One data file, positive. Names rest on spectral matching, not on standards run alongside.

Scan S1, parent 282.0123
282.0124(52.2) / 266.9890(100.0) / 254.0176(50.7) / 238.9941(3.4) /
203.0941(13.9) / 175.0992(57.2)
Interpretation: Ion C12H13BrNO2+, likely [M+H]+ of C12H12BrNO2; structure open. Retention 459 s.
Peak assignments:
  175.0992 C11H13NO+•
  203.0941 C12H13NO2+•
  254.0176 C11H13BrNO+ (loss of CO)
  266.9890 C11H10BrNO2+•
  282.0124 C12H13BrNO2+ precursor

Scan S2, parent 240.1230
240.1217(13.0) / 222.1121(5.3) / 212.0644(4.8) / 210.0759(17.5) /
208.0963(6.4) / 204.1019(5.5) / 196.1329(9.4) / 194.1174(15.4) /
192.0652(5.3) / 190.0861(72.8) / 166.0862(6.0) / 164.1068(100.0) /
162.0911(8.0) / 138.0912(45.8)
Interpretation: The ion is C12H18NO4+. Retention 461 s.
Peak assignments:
  138.0912 C8H12NO+
  162.0911 C10H12NO+ (loss of C2H6O3)
  164.1068 C10H14NO+ (loss of C2H4O3)
  166.0862 C9H12NO2+ (loss of C3H6O2)
  190.0861 C11H12NO2+ (loss of CH6O2)
  192.0652 C10H10NO3+ (loss of C2H8O)
  194.1174 C11H16NO2+ (loss of CH2O2)
  196.1329 C11H18NO2+ (loss of CO2)
  204.1019 C12H14NO2+ (loss of 2 H2O)
  208.0963 C11H14NO3+ (loss of CH4O)
  210.0759 C10H12NO4+ (loss of C2H6)
  222.1121 C12H16NO3+ (loss of H2O)
  240.1217 C12H18NO4+ precursor

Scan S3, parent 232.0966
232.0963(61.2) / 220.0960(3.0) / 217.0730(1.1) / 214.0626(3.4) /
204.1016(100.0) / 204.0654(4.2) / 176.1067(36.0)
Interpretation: Ion formula probably C13H14NO3+. Retention 462 s.
Peak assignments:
  176.1067 C11H14NO+ (loss of C2O2)
  204.0654 C11H10NO3+ (loss of C2H4)
  204.1016 C12H14NO2+ (loss of CO)
  232.0963 C13H14NO3+ precursor

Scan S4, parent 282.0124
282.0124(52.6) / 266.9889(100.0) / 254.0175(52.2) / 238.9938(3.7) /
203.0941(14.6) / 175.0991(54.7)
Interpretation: Ion C12H13BrNO2+, likely [M+H]+ of C12H12BrNO2; structure open. Retention 467 s.
Peak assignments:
  175.0991 C11H13NO+•
  203.0941 C12H13NO2+•
  254.0175 C11H13BrNO+ (loss of CO)
  266.9889 C11H10BrNO2+•
  282.0124 C12H13BrNO2+ precursor

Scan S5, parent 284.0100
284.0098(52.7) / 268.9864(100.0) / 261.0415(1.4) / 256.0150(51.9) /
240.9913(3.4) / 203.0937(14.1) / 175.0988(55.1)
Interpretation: No confident match or formula. Retention 467 s.

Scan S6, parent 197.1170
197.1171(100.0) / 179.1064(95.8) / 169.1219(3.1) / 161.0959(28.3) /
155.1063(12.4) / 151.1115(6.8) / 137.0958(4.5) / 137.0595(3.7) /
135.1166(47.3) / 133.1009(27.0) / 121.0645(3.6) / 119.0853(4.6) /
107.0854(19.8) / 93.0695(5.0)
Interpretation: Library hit: Loliolide; C11H16O3; [M+H]+; CC1(C)CC(O)CC2(C)OC(=O)C=C12. Retention 470 s.
Peak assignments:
  93.0695 C7H9+
  107.0854 C8H11+ (loss of C3H6O3)
  119.0853 C9H11+ (loss of C2H6O3)
  121.0645 C8H9O+ (loss of C3H8O2)
  133.1009 C10H13+ (loss of CH2O2 + H2O)
  135.1166 C10H15+ (loss of CH2O3)
  137.0595 C8H9O2+ (loss of C3H8O)
  137.0958 C9H13O+ (loss of C2H4O2)
  151.1115 C10H15O+ (loss of CH2O2)
  161.0959 C11H13O+ (loss of 2 H2O)
  169.1219 C10H17O2+ (loss of CO)
  179.1064 C11H15O2+ (loss of H2O)
  197.1171 C11H17O3+ precursor

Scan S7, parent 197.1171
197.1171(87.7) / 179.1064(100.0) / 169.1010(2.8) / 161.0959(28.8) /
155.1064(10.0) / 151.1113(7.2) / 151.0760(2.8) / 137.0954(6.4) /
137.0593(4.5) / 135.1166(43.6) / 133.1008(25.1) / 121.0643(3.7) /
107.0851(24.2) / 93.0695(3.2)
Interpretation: Level 2: Loliolide | C11H16O3 | [M+H]+ | O=C1C=C2C(C)(C)CC(O)CC2(C)O1. Retention 471 s.
Peak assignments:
  93.0695 C7H9+
  107.0851 C8H11+ (loss of C3H6O3)
  121.0643 C8H9O+ (loss of C3H8O2)
  133.1008 C10H13+ (loss of CH2O2 + H2O)
  135.1166 C10H15+ (loss of CH2O3)
  137.0593 C8H9O2+ (loss of C3H8O)
  137.0954 C9H13O+ (loss of C2H4O2)
  151.0760 C9H11O2+ (loss of C2H6O)
  151.1113 C10H15O+ (loss of CH2O2)
  161.0959 C11H13O+ (loss of 2 H2O)
  179.1064 C11H15O2+ (loss of H2O)
  197.1171 C11H17O3+ precursor

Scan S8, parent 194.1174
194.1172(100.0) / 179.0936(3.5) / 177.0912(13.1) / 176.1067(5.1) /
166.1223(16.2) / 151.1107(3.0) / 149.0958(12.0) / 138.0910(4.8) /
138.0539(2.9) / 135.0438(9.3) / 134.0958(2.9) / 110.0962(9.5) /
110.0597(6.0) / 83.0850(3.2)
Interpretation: The ion is C11H16NO2+. Retention 477 s.
Peak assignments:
  83.0850 C6H11+
  110.0597 C6H8NO+ (loss of C5H8O)
  110.0962 C7H12N+ (loss of C4H4O2)
  134.0958 C9H12N+ (loss of C2H4O2)
  135.0438 C8H7O2+ (loss of C3H9N)
  138.0539 C7H8NO2+ (loss of C4H8)
  138.0910 C8H12NO+ (loss of C3H4O)
  149.0958 C10H13O+ (loss of CH3NO)
  151.1107 C10H15O+ (loss of HNCO)
  166.1223 C10H16NO+ (loss of CO)
  176.1067 C11H14NO+ (loss of H2O)
  177.0912 C11H13O2+ (loss of NH3)
  194.1172 C11H16NO2+ precursor

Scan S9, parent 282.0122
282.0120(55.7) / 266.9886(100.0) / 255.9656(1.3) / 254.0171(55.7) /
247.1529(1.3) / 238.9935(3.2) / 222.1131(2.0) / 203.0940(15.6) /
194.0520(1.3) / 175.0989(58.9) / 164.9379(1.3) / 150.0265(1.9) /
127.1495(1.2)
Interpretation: Ion C12H13BrNO2+, likely [M+H]+ of C12H12BrNO2; structure open. Retention 477 s.
Peak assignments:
  175.0989 C11H13NO+•
  203.0940 C12H13NO2+•
  254.0171 C11H13BrNO+ (loss of CO)
  266.9886 C11H10BrNO2+•
  282.0120 C12H13BrNO2+ precursor

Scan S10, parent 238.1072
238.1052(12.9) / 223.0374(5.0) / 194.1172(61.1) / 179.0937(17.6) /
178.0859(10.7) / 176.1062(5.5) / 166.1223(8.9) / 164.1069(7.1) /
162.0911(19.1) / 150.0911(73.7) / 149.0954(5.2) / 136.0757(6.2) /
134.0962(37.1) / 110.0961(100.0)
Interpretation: Ion C12H16NO4+, likely [M+H]+ of C12H15NO4; structure open. Retention 478 s.
Peak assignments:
  110.0961 C7H12N+
  134.0962 C9H12N+
  136.0757 C8H10NO+
  149.0954 C10H13O+ (loss of C2H3NO3)
  150.0911 C9H12NO+ (loss of C3H4O3)
  162.0911 C10H12NO+ (loss of C2H4O3)
  164.1069 C10H14NO+ (loss of C2H2O3)
  166.1223 C10H16NO+ (loss of C2O3)
  176.1062 C11H14NO+ (loss of CH2O3)
  178.0859 C10H12NO2+ (loss of C2H4O2)
  179.0937 C10H13NO2+•
  194.1172 C11H16NO2+ (loss of CO2)
  238.1052 C12H16NO4+ precursor

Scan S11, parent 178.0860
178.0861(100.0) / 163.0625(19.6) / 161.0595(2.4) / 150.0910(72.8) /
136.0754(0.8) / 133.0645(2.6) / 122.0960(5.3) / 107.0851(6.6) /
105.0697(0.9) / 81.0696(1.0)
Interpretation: Ion C10H12NO2+, likely [M+H]+ of C10H11NO2; structure open. Retention 486 s.
Peak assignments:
  107.0851 C8H11+ (loss of C2HNO2)
  122.0960 C8H12N+ (loss of C2O2)
  150.0910 C9H12NO+ (loss of CO)
  163.0625 C9H9NO2+•
  178.0861 C10H12NO2+ precursor

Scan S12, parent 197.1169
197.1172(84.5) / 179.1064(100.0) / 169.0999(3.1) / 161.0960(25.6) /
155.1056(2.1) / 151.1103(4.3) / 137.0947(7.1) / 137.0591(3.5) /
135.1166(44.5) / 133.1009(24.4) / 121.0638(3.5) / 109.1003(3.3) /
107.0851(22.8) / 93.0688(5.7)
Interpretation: Loliolide, C11H16O3, [M+H]+, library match (level 2). SMILES CC12CC(O)CC(C)(C)C1=CC(=O)O2. Retention 487 s.
Peak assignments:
  93.0688 C7H9+
  107.0851 C8H11+ (loss of C3H6O3)
  109.1003 C8H13+ (loss of C3H4O3)
  121.0638 C8H9O+ (loss of C3H8O2)
  133.1009 C10H13+ (loss of CH2O2 + H2O)
  135.1166 C10H15+ (loss of CH2O3)
  137.0591 C8H9O2+ (loss of C3H8O)
  161.0960 C11H13O+ (loss of 2 H2O)
  179.1064 C11H15O2+ (loss of H2O)
  197.1172 C11H17O3+ precursor

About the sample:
MS platform: Q Exactive
Run type: blank
Project: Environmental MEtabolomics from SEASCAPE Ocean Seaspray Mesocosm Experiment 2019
